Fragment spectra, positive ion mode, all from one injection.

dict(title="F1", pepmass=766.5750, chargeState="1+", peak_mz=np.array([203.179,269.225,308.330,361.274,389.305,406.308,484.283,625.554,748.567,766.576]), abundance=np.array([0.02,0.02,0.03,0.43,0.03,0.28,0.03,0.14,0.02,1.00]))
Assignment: The ion is C44H81NO7P+. Class: Glycerophospholipids. Eluted at 7.5 min.
Assigned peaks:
203.179: C15H23+
269.225: C20H29+
308.330: C21H42N+
361.274: C23H37O3+
389.305: C25H41O3+
406.308: C21H45NO4P+
484.283: C25H43NO6P+
625.554: C42H73O3+
748.567: C44H79NO6P+
766.576: precursor

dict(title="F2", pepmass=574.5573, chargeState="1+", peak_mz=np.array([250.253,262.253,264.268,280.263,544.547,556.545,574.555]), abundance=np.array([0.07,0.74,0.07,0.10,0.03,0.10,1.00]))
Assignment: The ion is C38H72NO2+. Class: Fatty Acyls. Eluted at 7.5 min.
Assigned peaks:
250.253: C17H32N+
262.253: C18H32N+
264.268: C18H34N+
280.263: C18H34NO+
544.547: C37H70NO+
556.545: C38H70NO+
574.555: precursor

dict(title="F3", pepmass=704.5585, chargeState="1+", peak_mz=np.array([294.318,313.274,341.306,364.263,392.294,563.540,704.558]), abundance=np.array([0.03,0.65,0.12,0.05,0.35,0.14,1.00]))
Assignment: Likely formula C39H78NO7P ([M+H]+, ion C39H79NO7P+). Class: Glycerophospholipids. Eluted at 7.6 min.
Assigned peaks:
294.318: C20H40N+
313.274: C19H37O3+
341.306: C21H41O3+
392.294: C20H43NO4P+
563.540: C37H71O3+
704.558: precursor

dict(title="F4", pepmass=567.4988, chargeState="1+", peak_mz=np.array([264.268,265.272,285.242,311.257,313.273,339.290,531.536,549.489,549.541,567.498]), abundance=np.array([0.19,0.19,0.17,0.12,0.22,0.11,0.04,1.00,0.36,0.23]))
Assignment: Likely formula C35H66O5 ([M+H]+, ion C35H67O5+). Class: Glycerolipids. Eluted at 7.5 min.
Assigned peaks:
285.242: C17H33O3+
311.257: C19H35O3+
313.273: C19H37O3+
339.290: C21H39O3+
549.489: C35H65O4+
567.498: precursor

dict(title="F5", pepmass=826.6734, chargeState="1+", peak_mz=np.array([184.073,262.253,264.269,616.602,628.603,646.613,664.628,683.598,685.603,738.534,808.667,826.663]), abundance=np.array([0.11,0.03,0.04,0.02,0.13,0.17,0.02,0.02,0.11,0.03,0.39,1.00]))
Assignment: Likely formula C48H91NO9 ([M+H]+, ion C48H92NO9+). Eluted at 7.8 min.
Assigned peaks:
184.073: C9H12O4+•
262.253: C18H32N+
264.269: C18H34N+
616.602: C41H78NO2+
628.603: C42H78NO2+
646.613: C42H80NO3+
664.628: C42H82NO4+
683.598: C45H79O4+
685.603: C41H81O7+
808.667: C48H90NO8+

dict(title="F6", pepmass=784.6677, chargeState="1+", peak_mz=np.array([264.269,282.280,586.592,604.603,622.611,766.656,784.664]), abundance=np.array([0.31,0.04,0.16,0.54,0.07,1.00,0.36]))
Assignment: hexosylceramide; HexCer 18:1;O2/22:0; C46H89NO8; [M+H]+. Eluted at 7.9 min.
Assigned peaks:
264.269: C18H34N+
282.280: C18H36NO+
586.592: C40H76NO+
604.603: C40H78NO2+
622.611: C40H80NO3+
766.656: C46H88NO7+
784.664: precursor

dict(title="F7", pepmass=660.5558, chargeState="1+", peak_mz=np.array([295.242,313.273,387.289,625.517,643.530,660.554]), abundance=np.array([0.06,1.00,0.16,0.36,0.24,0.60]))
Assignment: Head-group and chain ions give diacylglycerol: DG 16:0_22:5, C41H70O5, [M+NH4]+. Eluted at 7.8 min.
Assigned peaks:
295.242: C22H31+
313.273: C19H37O3+
387.289: C25H39O3+
625.517: C41H69O4+
643.530: C41H71O5+
660.554: precursor

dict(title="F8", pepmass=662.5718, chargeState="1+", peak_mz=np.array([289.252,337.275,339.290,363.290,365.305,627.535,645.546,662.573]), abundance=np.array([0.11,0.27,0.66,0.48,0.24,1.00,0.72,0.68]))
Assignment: Lipid: DG 38:4 (C41H72O5, [M+NH4]+). Only the total of carbons and double bonds is known. Eluted at 7.8 min.
Assigned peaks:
289.252: C20H33O+
337.275: C21H37O3+
339.290: C21H39O3+
363.290: C23H39O3+
365.305: C23H41O3+
627.535: C41H71O4+
645.546: C41H73O5+
662.573: precursor

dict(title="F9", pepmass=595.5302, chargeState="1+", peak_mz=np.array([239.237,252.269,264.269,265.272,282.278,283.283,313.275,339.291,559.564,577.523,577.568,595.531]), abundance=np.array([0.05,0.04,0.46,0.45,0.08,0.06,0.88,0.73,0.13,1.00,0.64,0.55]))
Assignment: Likely formula C37H70O5 ([M+H]+, ion C37H71O5+). Class: Glycerolipids. Eluted at 7.9 min.
Assigned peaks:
239.237: C16H31O+
313.275: C19H37O3+
339.291: C21H39O3+
577.523: C37H69O4+
595.531: precursor

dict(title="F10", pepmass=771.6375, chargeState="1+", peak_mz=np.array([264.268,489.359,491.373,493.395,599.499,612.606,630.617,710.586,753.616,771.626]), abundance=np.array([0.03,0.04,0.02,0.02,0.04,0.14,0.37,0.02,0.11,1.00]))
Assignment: Likely formula C44H87N2O6P ([M+H]+, ion C44H88N2O6P+). Class: Organic phosphoric acids and derivatives. Eluted at 7.8 min.
Assigned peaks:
264.268: C18H34N+
612.606: C42H78NO+
630.617: C42H80NO2+
710.586: C42H81NO5P+

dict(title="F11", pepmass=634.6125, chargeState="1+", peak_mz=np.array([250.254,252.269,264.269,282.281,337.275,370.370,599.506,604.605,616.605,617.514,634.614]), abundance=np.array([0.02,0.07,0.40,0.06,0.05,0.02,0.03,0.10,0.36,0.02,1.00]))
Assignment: Cer 18:1;O2/23:1, C41H79NO3, [M+H]+; ceramide by its class-specific fragments. Eluted at 8.0 min.
Assigned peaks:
250.254: C17H32N+
252.269: C17H34N+
264.269: C18H34N+
282.281: C18H36NO+
337.275: C21H37O3+
370.370: C23H48NO2+
604.605: C40H78NO2+
616.605: C41H78NO2+
634.614: precursor

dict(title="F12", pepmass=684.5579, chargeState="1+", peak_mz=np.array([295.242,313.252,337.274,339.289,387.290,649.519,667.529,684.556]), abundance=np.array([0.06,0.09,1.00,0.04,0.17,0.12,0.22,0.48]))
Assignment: diacylglycerol; DG 18:2_22:5; C43H70O5; [M+NH4]+. Eluted at 7.4 min.
Assigned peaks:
295.242: C22H31+
313.252: C22H33O+
337.274: C21H37O3+
339.289: C21H39O3+
387.290: C25H39O3+
649.519: C43H69O4+
667.529: C43H71O5+
684.556: precursor

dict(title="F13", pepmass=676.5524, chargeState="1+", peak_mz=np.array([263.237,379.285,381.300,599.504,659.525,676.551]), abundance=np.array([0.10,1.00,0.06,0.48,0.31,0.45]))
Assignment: Tentative composition C41H74NO6+. Eluted at 7.7 min.
Assigned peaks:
263.237: C18H31O+
379.285: C23H39O4+
381.300: C23H41O4+
599.504: C39H67O4+
659.525: C41H71O6+
676.551: precursor

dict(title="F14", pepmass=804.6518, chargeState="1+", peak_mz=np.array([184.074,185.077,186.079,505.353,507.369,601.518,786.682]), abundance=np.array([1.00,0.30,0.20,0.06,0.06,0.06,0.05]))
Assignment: Fragments are those of a phosphatidylcholine. Mass fits PC 37:0, C45H90NO8P, as [M+H]+. Eluted at 7.9 min.
Assigned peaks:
184.074: C5H15NO4P+

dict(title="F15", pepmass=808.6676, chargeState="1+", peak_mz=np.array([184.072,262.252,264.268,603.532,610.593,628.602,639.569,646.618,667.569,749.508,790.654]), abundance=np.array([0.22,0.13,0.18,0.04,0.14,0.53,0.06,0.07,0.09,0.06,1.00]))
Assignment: Likely formula C48H89NO8 ([M+H]+, ion C48H90NO8+). Class: Sphingolipids. Eluted at 7.5 min.
Assigned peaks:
184.072: C9H12O4+•
262.252: C18H32N+
264.268: C18H34N+
603.532: C39H71O4+
610.593: C42H76NO+
628.602: C42H78NO2+
646.618: C42H80NO3+
790.654: C48H88NO7+

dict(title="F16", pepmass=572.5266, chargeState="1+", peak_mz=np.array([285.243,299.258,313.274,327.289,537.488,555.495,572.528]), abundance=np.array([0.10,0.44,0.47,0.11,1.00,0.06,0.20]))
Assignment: Head-group and chain ions give diacylglycerol: DG 15:0_16:0, C34H66O5, [M+NH4]+. Eluted at 7.5 min.
Assigned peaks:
285.243: C17H33O3+
299.258: C18H35O3+
313.274: C19H37O3+
327.289: C20H39O3+
537.488: C34H65O4+
555.495: C34H67O5+
572.528: precursor

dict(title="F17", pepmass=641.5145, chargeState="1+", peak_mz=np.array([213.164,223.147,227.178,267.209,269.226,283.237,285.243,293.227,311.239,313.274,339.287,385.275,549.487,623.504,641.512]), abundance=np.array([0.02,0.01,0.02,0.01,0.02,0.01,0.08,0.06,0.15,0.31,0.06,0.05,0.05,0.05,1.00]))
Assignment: The ion is C41H69O5+. Class: Glycerolipids. Eluted at 7.4 min.
Assigned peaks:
213.164: C16H21+
227.178: C17H23+
269.226: C20H29+
285.243: C17H33O3+
293.227: C22H29+
311.239: C22H31O+
313.274: C19H37O3+
385.275: C25H37O3+
549.487: C35H65O4+
623.504: C41H67O4+
641.512: precursor

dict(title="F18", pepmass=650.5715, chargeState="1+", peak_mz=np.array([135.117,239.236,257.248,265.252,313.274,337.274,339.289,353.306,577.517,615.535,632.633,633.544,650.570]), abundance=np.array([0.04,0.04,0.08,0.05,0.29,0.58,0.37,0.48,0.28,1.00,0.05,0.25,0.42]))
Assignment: Lipid: DG 37:3 (C40H72O5, [M+NH4]+). Eluted at 7.9 min.
Assigned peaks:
135.117: C10H15+
239.236: C16H31O+
257.248: C16H33O2+
265.252: C18H33O+
313.274: C19H37O3+
337.274: C21H37O3+
339.289: C21H39O3+
353.306: C22H41O3+
577.517: C37H69O4+
615.535: C40H71O4+
633.544: C40H73O5+
650.570: precursor

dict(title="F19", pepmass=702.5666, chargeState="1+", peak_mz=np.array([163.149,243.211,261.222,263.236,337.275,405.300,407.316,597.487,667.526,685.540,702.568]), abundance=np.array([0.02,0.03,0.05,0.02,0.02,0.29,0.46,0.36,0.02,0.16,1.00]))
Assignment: Likely formula C43H72O6 ([M+NH4]+, ion C43H76NO6+). Class: Glycerolipids. Eluted at 7.9 min.
Assigned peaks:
163.149: C12H19+
243.211: C18H27+
261.222: C18H29O+
263.236: C18H31O+
337.275: C21H37O3+
405.300: C25H41O4+
407.316: C25H43O4+
597.487: C39H65O4+
667.526: C43H71O5+
685.540: C43H73O6+
702.568: precursor

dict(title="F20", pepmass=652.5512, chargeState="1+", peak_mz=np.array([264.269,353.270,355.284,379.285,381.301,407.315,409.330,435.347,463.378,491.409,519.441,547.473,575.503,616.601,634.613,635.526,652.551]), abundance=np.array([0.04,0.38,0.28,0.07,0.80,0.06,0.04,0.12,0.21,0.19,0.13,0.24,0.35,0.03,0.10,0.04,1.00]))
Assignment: triacylglycerol; TG 36:2; C39H70O6; [M+NH4]+. Eluted at 7.9 min.
Assigned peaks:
264.269: C18H34N+
353.270: C21H37O4+
355.284: C21H39O4+
379.285: C23H39O4+
381.301: C23H41O4+
407.315: C25H43O4+
409.330: C25H45O4+
435.347: C27H47O4+
463.378: C29H51O4+
491.409: C31H55O4+
519.441: C33H59O4+
547.473: C35H63O4+
575.503: C37H67O4+
635.526: C39H71O6+
652.551: precursor

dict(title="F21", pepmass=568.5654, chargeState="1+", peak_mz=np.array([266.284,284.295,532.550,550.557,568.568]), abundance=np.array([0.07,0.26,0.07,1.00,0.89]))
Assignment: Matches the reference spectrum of Cer 36:0;O2: C36H73NO3, ion [M+H]+. Sum composition; the individual chains are not resolved. Class: ceramide. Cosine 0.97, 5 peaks. Eluted at 7.6 min.
Assigned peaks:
266.284: C18H36N+
284.295: C18H38NO+
550.557: C36H72NO2+
568.568: precursor

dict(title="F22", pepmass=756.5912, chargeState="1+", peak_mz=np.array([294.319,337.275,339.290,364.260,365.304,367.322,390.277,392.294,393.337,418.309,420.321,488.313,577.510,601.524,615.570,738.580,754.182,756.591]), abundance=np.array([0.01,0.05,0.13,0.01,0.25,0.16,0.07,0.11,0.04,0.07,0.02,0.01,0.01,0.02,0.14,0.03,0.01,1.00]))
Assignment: Likely formula C43H82NO7P ([M+H]+, ion C43H83NO7P+). Class: Glycerophospholipids. Eluted at 7.8 min.
Assigned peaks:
337.275: C21H37O3+
339.290: C21H39O3+
364.260: C18H39NO4P+
365.304: C23H41O3+
367.322: C23H43O3+
390.277: C20H41NO4P+
393.337: C25H45O3+
418.309: C22H45NO4P+
488.313: C25H47NO6P+
615.570: C41H75O3+
738.580: C43H81NO6P+
756.591: precursor

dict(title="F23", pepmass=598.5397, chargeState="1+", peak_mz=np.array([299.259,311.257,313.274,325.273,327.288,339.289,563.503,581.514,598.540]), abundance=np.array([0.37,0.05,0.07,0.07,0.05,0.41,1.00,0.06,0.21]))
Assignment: diacylglycerol; DG 15:0_18:1; C36H68O5; [M+NH4]+. Eluted at 7.6 min.
Assigned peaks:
299.259: C18H35O3+
311.257: C19H35O3+
313.274: C19H37O3+
325.273: C20H37O3+
327.288: C20H39O3+
339.289: C21H39O3+
563.503: C36H67O4+
581.514: C36H69O5+
598.540: precursor

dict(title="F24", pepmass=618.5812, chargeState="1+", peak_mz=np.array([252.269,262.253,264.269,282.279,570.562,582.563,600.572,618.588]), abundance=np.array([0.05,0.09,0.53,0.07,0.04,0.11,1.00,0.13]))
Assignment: Lipid: Cer 18:1;O2/22:2 (C40H75NO3, [M+H]+). Eluted at 7.6 min.
Assigned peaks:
252.269: C17H34N+
262.253: C18H32N+
264.269: C18H34N+
282.279: C18H36NO+
570.562: C39H72NO+
582.563: C40H72NO+
600.572: C40H74NO2+
618.588: precursor

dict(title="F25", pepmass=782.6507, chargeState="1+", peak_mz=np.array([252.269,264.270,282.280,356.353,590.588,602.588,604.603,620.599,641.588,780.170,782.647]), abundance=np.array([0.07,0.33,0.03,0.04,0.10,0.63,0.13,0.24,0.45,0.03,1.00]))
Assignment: Level 3: HexCer 18:1;O2/22:1 | C46H87NO8 | [M+H]+. Eluted at 7.7 min.
Assigned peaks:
252.269: C17H34N+
264.270: C18H34N+
282.280: C18H36NO+
356.353: C22H46NO2+
590.588: C39H76NO2+
602.588: C40H76NO2+
604.603: C40H78NO2+
620.599: C40H78NO3+
641.588: C43H77O3+
782.647: precursor

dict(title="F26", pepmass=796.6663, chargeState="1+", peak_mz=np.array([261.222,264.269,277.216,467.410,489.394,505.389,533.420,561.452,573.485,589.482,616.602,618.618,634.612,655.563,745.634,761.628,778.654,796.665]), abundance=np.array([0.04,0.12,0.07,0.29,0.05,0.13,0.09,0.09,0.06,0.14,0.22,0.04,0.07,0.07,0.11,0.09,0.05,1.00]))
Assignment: HexCer 18:1;O2/23:1, C47H89NO8, [M+H]+; hexosylceramide by its class-specific fragments. Eluted at 8.0 min.
Assigned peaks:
261.222: C18H29O+
264.269: C18H34N+
277.216: C18H29O2+
467.410: C29H55O4+
616.602: C41H78NO2+
618.618: C41H80NO2+
634.612: C41H80NO3+
761.628: C47H85O7+
778.654: C47H88NO7+
796.665: precursor

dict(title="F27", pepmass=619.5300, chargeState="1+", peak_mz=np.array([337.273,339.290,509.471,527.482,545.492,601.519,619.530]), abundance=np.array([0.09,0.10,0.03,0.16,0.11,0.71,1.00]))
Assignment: The ion is C39H71O5+. Class: Glycerolipids. Eluted at 7.6 min.
Assigned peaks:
337.273: C21H37O3+
339.290: C21H39O3+
509.471: C36H61O+
527.482: C36H63O2+
545.492: C36H65O3+
601.519: C39H69O4+
619.530: precursor

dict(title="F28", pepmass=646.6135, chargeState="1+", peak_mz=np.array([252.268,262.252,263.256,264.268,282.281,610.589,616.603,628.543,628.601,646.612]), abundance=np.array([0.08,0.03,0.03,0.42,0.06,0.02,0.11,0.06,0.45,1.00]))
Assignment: Lipid: Cer 18:1;O2/24:2 (C42H79NO3, [M+H]+). Eluted at 7.7 min.
Assigned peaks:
252.268: C17H34N+
262.252: C18H32N+
264.268: C18H34N+
282.281: C18H36NO+
610.589: C42H76NO+
616.603: C41H78NO2+
628.601: C42H78NO2+
646.612: precursor

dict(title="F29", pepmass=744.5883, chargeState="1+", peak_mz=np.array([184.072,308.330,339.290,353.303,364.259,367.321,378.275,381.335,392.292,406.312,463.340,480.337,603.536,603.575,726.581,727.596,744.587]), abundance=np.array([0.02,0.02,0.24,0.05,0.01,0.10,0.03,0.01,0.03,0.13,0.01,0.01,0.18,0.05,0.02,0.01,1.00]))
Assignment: The ion is C42H83NO7P+. Class: Glycerophospholipids. Eluted at 7.9 min.
Assigned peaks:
184.072: C5H15NO4P+
308.330: C21H42N+
339.290: C21H39O3+
364.259: C18H39NO4P+
367.321: C23H43O3+
378.275: C19H41NO4P+
381.335: C24H45O3+
406.312: C28H40NO+
603.536: C39H71O4+
603.575: C40H75O3+
726.581: C42H81NO6P+
744.587: precursor

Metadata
Organism or sample type: Rattus norvegicus
Method: QTOF positive mode
Material: mammary gland fat pad
Study: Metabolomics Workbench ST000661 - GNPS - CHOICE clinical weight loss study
Keywords: Metabolomics Workbench, ST000661, MS analysis
